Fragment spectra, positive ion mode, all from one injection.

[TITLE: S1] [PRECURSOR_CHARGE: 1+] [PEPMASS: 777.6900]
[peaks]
mass=731.688;height=100 = C46H92NaO4+ (loss of CH2O2)
mass=604.784;height=16
mass=633.761;height=12
mass=718.650;height=5
mass=379.957;height=5
mass=591.740;height=3
mass=350.977;height=3
mass=404.786;height=2
mass=128.952;height=2
Annotation: Ion formula C47H94NaO6+; adduct and structure open. Class: Carboxylic acids and derivatives. Confidence 0.92. RT 3.3 min.

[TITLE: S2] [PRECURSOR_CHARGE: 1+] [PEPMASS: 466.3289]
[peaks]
mass=294.316;height=100 = C20H40N+
mass=312.326;height=40 = C20H42NO+
mass=466.329;height=22 = precursor
mass=448.319;height=21 = C23H47NO5P+ (loss of H2O)
mass=392.293;height=13 = C20H43NO4P+ (loss of C3H6O2)
mass=155.010;height=5 = C3H8O5P+
Annotation: C23H49NO6P+; most likely C23H48NO6P as [M+H]+. No structure assigned. Class: Glycerophospholipids. Confidence 0.98. RT 10.3 min.

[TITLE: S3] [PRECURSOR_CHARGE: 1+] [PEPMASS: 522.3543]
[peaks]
mass=184.073;height=100 = C5H15NO4P+
mass=104.107;height=47 = C5H14NO+
mass=522.355;height=23 = precursor
mass=504.345;height=11 = C26H51NO6P+ (loss of H2O)
mass=339.289;height=3
mass=258.110;height=3
Annotation: Lipid: LPC 18:1 (C26H52NO7P, [M+H]+). RT 8.1 min.

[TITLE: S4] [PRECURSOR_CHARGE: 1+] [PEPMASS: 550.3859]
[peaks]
mass=184.073;height=100 = C5H15NO4P+
mass=104.107;height=43 = C5H14NO+
mass=550.387;height=35 = precursor
mass=532.376;height=10 = C28H55NO6P+ (loss of H2O)
mass=258.110;height=3
mass=367.321;height=2
Annotation: lysophosphatidylcholine; LPC 20:1; C28H56NO7P; [M+H]+. Double-bond position and branching are not determined. RT 9.6 min.

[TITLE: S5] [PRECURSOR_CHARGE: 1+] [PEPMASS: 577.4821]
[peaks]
mass=559.472;height=100 = C36H63O4+ (loss of H2O)
mass=577.484;height=96 = precursor
mass=541.462;height=76 = C36H61O3+ (loss of 2 H2O)
mass=125.096;height=24 = C8H13O+
mass=139.112;height=22 = C9H15O+
mass=523.451;height=22 = C36H59O2+ (loss of 3 H2O)
mass=97.101;height=21 = C7H13+
mass=279.232;height=19 = C18H31O2+
mass=95.085;height=17 = C7H11+
mass=121.101;height=17 = C9H13+
mass=171.102;height=15 = C9H15O3+
mass=433.368;height=15 = C28H49O3+
mass=513.466;height=12 = C35H61O2+ (loss of CH2O2 + H2O)
mass=109.101;height=11 = C8H13+
mass=391.357;height=10 = C26H47O2+
mass=123.117;height=10 = C9H15+
mass=185.117;height=10 = C10H17O3+
mass=375.362;height=8 = C26H47O+
Annotation: Ion formula C36H65O5+; adduct and structure open. Confidence 0.99. RT 8.7 min.

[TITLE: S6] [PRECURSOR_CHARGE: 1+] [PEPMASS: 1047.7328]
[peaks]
mass=184.074;height=100 = C5H15NO4P+
mass=524.372;height=91
mass=104.107;height=57 = C5H14NO+
mass=525.376;height=27
mass=506.362;height=18
mass=507.365;height=5
mass=185.077;height=5
mass=258.110;height=4
mass=125.000;height=3
mass=341.306;height=3
mass=105.110;height=3
Annotation: Ion formula C52H109N2O14P2+; adduct and structure open. Class: Glycerophospholipids. Confidence 0.99. RT 9.2 min.

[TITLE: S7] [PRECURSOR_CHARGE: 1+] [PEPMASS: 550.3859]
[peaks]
mass=184.073;height=100 = C5H15NO4P+
mass=104.107;height=47 = C5H14NO+
mass=550.387;height=26 = precursor
mass=532.376;height=12 = C28H55NO6P+ (loss of H2O)
mass=367.321;height=3
mass=258.110;height=3
Annotation: [M+H]+ of LPC 20:1, C28H56NO7P (rule-based lipid annotation). RT 9.3 min.

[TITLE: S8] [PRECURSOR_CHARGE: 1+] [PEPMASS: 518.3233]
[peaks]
mass=184.073;height=100 = C5H15NO4P+
mass=104.107;height=45 = C5H14NO+
mass=518.324;height=18 = precursor
mass=500.314;height=10 = C26H47NO6P+ (loss of H2O)
mass=258.110;height=3
Annotation: Fragments are those of a lysophosphatidylcholine. Mass fits LPC 18:3, C26H48NO7P, as [M+H]+. The chain is known only by its carbons and double bonds. RT 6.3 min.

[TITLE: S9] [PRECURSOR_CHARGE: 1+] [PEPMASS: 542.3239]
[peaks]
mass=184.073;height=100 = C5H15NO4P+
mass=104.107;height=42 = C5H14NO+
mass=542.325;height=15 = precursor
mass=524.314;height=9 = C28H47NO6P+ (loss of H2O)
mass=258.110;height=3
mass=125.000;height=2
Annotation: Level 3: LPC 20:5 | C28H48NO7P | [M+H]+. RT 6.0 min.

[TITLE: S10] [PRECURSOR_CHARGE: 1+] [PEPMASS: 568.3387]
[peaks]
mass=184.073;height=100 = C5H15NO4P+
mass=104.107;height=49 = C5H14NO+
mass=568.341;height=13 = precursor
mass=550.330;height=8 = C30H49NO6P+ (loss of H2O)
mass=258.110;height=3
mass=125.000;height=2
Annotation: [M+H]+ of LPC 22:6, C30H50NO7P (rule-based lipid annotation). RT 6.7 min.

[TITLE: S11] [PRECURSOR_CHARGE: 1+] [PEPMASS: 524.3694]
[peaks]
mass=184.073;height=100 = C5H15NO4P+
mass=104.107;height=45 = C5H14NO+
mass=524.371;height=27 = precursor
mass=506.361;height=11 = C26H53NO6P+ (loss of H2O)
mass=341.305;height=3
mass=258.110;height=3
Annotation: Level 3: LPC 18:0 | C26H54NO7P | [M+H]+. RT 9.2 min.

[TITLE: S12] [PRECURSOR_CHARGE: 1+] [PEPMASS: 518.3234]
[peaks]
mass=184.073;height=100 = C5H15NO4P+
mass=104.107;height=43 = C5H14NO+
mass=518.325;height=18 = precursor
mass=459.238;height=13
mass=500.314;height=9 = C26H47NO6P+ (loss of H2O)
mass=458.237;height=2
mass=258.110;height=2
Annotation: LPC 18:3, C26H48NO7P, [M+H]+; lysophosphatidylcholine by its class-specific fragments. RT 6.5 min.

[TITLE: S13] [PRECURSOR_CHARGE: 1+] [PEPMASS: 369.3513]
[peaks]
mass=369.351;height=100 = precursor
mass=161.133;height=16 = C12H17+
mass=147.117;height=14 = C11H15+
mass=135.117;height=11 = C10H15+
mass=243.211;height=7 = C18H27+
mass=175.148;height=7 = C13H19+
mass=109.101;height=6 = C8H13+
mass=215.179;height=5 = C16H23+
mass=149.133;height=5 = C11H17+
mass=259.242;height=5 = C19H31+
mass=189.164;height=5 = C14H21+
mass=257.227;height=4 = C19H29+
mass=95.085;height=4 = C7H11+
mass=233.227;height=4 = C17H29+
mass=287.273;height=4 = C21H35+ (loss of C6H10)
mass=203.179;height=4 = C15H23+
mass=163.148;height=3 = C12H19+
mass=123.117;height=3 = C9H15+
Annotation: Ion formula C27H45+; adduct and structure open. Class: Steroids and steroid derivatives. Confidence 1.00. RT 2.2 min.

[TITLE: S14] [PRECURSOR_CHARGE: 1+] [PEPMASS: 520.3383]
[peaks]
mass=184.073;height=100 = C5H15NO4P+
mass=104.107;height=46 = C5H14NO+
mass=520.339;height=22 = precursor
mass=502.329;height=11 = C26H49NO6P+ (loss of H2O)
mass=258.110;height=3
mass=337.274;height=3
Annotation: [M+H]+ of LPC 18:2, C26H50NO7P (rule-based lipid annotation). The chain is known only by its carbons and double bonds. RT 7.1 min.

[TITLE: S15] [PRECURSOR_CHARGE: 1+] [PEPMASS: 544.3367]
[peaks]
mass=146.982;height=100 = C2H5NaO4P+
mass=485.264;height=88 = C23H43NaO7P+ (loss of C3H9N)
mass=339.289;height=58 = C21H39O3+
mass=544.338;height=17 = precursor
mass=361.271;height=5 = C21H38NaO3+
mass=184.073;height=5
mass=104.107;height=4 = C5H14NO+
Annotation: C26H52NNaO7P+; most likely C26H52NO7P as [M+Na]+. No structure assigned. Class: Glycerophospholipids. Confidence 0.99. RT 7.5 min.

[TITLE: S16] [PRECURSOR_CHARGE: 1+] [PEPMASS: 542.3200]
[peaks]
mass=483.248;height=100 = C23H41NaO7P+ (loss of C3H9N)
mass=104.107;height=42 = C5H14NO+
mass=542.322;height=18 = precursor
mass=146.982;height=5 = C2H5NaO4P+
mass=337.274;height=2
Annotation: C26H50NNaO7P+; most likely C26H50NO7P as [M+Na]+. No structure assigned. Class: Glycerophospholipids. Confidence 0.99. RT 6.9 min.

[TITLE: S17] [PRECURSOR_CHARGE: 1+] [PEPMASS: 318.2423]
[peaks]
mass=318.243;height=100 = precursor
mass=98.096;height=56 = C6H12N+
mass=300.232;height=5 = C20H30NO+ (loss of H2O)
mass=258.178;height=4
Annotation: C20H32NO2+; most likely C20H31NO2 as [M+H]+. No structure assigned. Confidence 0.82. RT 3.4 min.
Ranked candidates for C20H31NO2 [M+H]+: C=C1CCCC2(C)CC3OC(=O)C(CN4CCCCC4)C3CC12 0.15; OC1CCCC(C(O)(CCN2CCCCC2)c2ccccc2)C1 0.07; CC1=CCCC2C(C=C(C)CC1)OC(=O)C2CN1CCCCC1 0.07; Oc1ccccc1C(O)(CCN1CCCCC1)C1CCCCC1 (in silico) 0.06; other 0.65

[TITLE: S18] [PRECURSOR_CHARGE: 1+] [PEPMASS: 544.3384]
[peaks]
mass=184.073;height=100 = C5H15NO4P+
mass=104.107;height=48 = C5H14NO+
mass=544.340;height=16 = precursor
mass=526.329;height=9 = C28H49NO6P+ (loss of H2O)
mass=258.110;height=3
mass=485.254;height=2
Annotation: Level 3: LPC 20:4 | C28H50NO7P | [M+H]+. The chain is known only by its carbons and double bonds. RT 6.9 min.

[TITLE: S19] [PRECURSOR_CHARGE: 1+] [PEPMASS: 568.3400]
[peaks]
mass=184.073;height=100 = C5H15NO4P+
mass=104.107;height=44 = C5H14NO+
mass=568.341;height=15 = precursor
mass=550.330;height=9 = C30H49NO6P+ (loss of H2O)
mass=258.110;height=3
mass=125.000;height=2
Annotation: Lipid: LPC 22:6 (C30H50NO7P, [M+H]+). The chain is known only by its carbons and double bonds. RT 6.6 min.

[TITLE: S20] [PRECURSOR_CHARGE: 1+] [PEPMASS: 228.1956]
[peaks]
mass=175.148;height=100 = C13H19+ (loss of 2 H2O + NH3)
mass=210.185;height=66 = C13H24NO+ (loss of H2O)
mass=193.159;height=62 = C13H21O+ (loss of H2O + NH3)
mass=228.196;height=61 = precursor
mass=95.085;height=54 = C7H11+
mass=109.101;height=52 = C8H13+
mass=211.169;height=27 = C13H23O2+ (loss of NH3)
mass=97.101;height=20 = C7H13+
mass=133.101;height=19 = C10H13+ (loss of C3H13NO2)
mass=151.148;height=16 = C11H19+ (loss of C2H7NO2)
mass=119.085;height=14 = C9H11+
mass=137.096;height=10
mass=147.117;height=10 = C11H15+ (loss of C2H11NO2)
mass=123.117;height=9 = C9H15+
mass=149.132;height=8 = C11H17+ (loss of C2H9NO2)
mass=111.080;height=7 = C7H11O+
mass=135.117;height=6 = C10H15+ (loss of C3H11NO2)
mass=151.111;height=5 = C10H15O+ (loss of C3H11NO)
Annotation: Ion formula C13H26NO2+; adduct and structure open. Class: Fatty Acyls. Confidence 1.00. RT 10.0 min.

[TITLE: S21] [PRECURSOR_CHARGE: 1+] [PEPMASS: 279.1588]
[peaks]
mass=149.023;height=100 = C8H5O3+
mass=236.149;height=3
Annotation: C16H23O4+; most likely C16H22O4 as [M+H]+. No structure assigned. Class: Benzene and substituted derivatives. Confidence 0.92. RT 2.4 min.
Ranked candidates for C16H22O4 [M+H]+: Diisobutyl phthalate, CC(C)COC(=O)c1ccccc1C(=O)OCC(C)C 0.29; Dibutyl phthalate, CCCCOC(=O)c1ccccc1C(=O)OCCCC 0.08; Octyl hydrogen phthalate, CCCCCCCCOC(=O)c1ccccc1C(=O)O 0.05; MEHP, CCCCC(CC)COC(=O)c1ccccc1C(=O)O 0.05; other 0.53

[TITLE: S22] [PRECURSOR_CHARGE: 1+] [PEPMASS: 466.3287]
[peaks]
mass=294.315;height=100 = C20H40N+
mass=312.326;height=38 = C20H42NO+
mass=466.329;height=18 = precursor
mass=448.319;height=17 = C23H47NO5P+ (loss of H2O)
mass=392.292;height=12 = C20H43NO4P+ (loss of C3H6O2)
Annotation: C23H49NO6P+; most likely C23H48NO6P as [M+H]+. No structure assigned. Class: Glycerophospholipids. Confidence 0.98. RT 10.1 min.

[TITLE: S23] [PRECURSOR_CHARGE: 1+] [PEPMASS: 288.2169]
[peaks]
mass=288.217;height=100 = precursor
mass=229.143;height=26 = C12H21O4+ (loss of C3H9N)
mass=106.086;height=11 = C4H12NO2+
mass=227.201;height=5 = C14H27O2+ (loss of CH3NO2)
mass=127.112;height=3 = C8H15O+
mass=144.102;height=3 = C7H14NO2+
mass=265.990;height=1
mass=188.127;height=1
Annotation: Ion formula C15H30NO4+; adduct and structure open. Confidence 1.00. RT 3.0 min.

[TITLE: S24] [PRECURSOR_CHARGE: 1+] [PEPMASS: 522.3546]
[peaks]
mass=184.073;height=100 = C5H15NO4P+
mass=104.107;height=48 = C5H14NO+
mass=522.355;height=24 = precursor
mass=504.345;height=11 = C26H51NO6P+ (loss of H2O)
mass=339.289;height=4
mass=258.110;height=3
Annotation: [M+H]+ of LPC 18:1, C26H52NO7P (rule-based lipid annotation). Double-bond position and branching are not determined. RT 8.0 min.

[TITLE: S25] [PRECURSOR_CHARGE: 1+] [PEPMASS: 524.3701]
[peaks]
mass=184.073;height=100 = C5H15NO4P+
mass=104.107;height=49 = C5H14NO+
mass=524.371;height=25 = precursor
mass=506.360;height=12 = C26H53NO6P+ (loss of H2O)
mass=341.305;height=3
mass=258.110;height=3
Annotation: Lipid: LPC 18:0 (C26H54NO7P, [M+H]+). The spectrum gives chain length, not branching or attachment site. RT 9.4 min.

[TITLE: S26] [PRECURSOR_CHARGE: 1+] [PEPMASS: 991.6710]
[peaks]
mass=496.340;height=100 = C24H51NO7P+
mass=184.073;height=77 = C5H15NO4P+
mass=104.107;height=48 = C5H14NO+
mass=478.329;height=18 = C24H49NO6P+
mass=258.110;height=2
mass=125.000;height=2
mass=313.274;height=2
Annotation: Ion formula C48H101N2O14P2+; adduct and structure open. Class: Glycerophospholipids. Confidence 0.99. RT 7.7 min.

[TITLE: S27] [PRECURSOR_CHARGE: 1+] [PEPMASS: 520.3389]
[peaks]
mass=184.073;height=100 = C5H15NO4P+
mass=104.107;height=45 = C5H14NO+
mass=520.340;height=21 = precursor
mass=502.329;height=10 = C26H49NO6P+ (loss of H2O)
mass=337.273;height=3
mass=258.110;height=3
Annotation: Level 3: LPC 18:2 | C26H50NO7P | [M+H]+. RT 7.2 min.

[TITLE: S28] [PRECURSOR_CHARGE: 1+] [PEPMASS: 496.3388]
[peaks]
mass=184.073;height=100 = C5H15NO4P+
mass=104.107;height=49 = C5H14NO+
mass=496.339;height=24 = precursor
mass=478.328;height=11 = C24H49NO6P+ (loss of H2O)
mass=313.273;height=4
mass=258.110;height=3
Annotation: [M+H]+ of LPC 16:0, C24H50NO7P (rule-based lipid annotation). RT 7.8 min.

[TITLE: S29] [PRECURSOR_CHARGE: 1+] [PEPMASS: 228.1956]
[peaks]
mass=175.148;height=100 = C13H19+ (loss of 2 H2O + NH3)
mass=193.159;height=59 = C13H21O+ (loss of H2O + NH3)
mass=210.186;height=54 = C13H24NO+ (loss of H2O)
mass=228.196;height=53 = precursor
mass=95.085;height=48 = C7H11+
mass=109.101;height=46 = C8H13+
mass=211.170;height=28 = C13H23O2+ (loss of NH3)
mass=133.101;height=17 = C10H13+ (loss of C3H13NO2)
mass=97.101;height=17 = C7H13+
mass=151.148;height=15 = C11H19+ (loss of C2H7NO2)
mass=119.086;height=13 = C9H11+
mass=147.117;height=11 = C11H15+ (loss of C2H11NO2)
mass=137.096;height=10
mass=123.117;height=8 = C9H15+
mass=149.133;height=8 = C11H17+ (loss of C2H9NO2)
mass=111.080;height=7 = C7H11O+
mass=135.117;height=7 = C10H15+ (loss of C3H11NO2)
mass=151.112;height=6 = C10H15O+ (loss of C3H11NO)
Annotation: Ion formula C13H26NO2+; adduct and structure open. Class: Fatty Acyls. Confidence 1.00. RT 9.9 min.

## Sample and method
Sample origin: Homo sapiens
MS platform: LTQ Velos ETD
Run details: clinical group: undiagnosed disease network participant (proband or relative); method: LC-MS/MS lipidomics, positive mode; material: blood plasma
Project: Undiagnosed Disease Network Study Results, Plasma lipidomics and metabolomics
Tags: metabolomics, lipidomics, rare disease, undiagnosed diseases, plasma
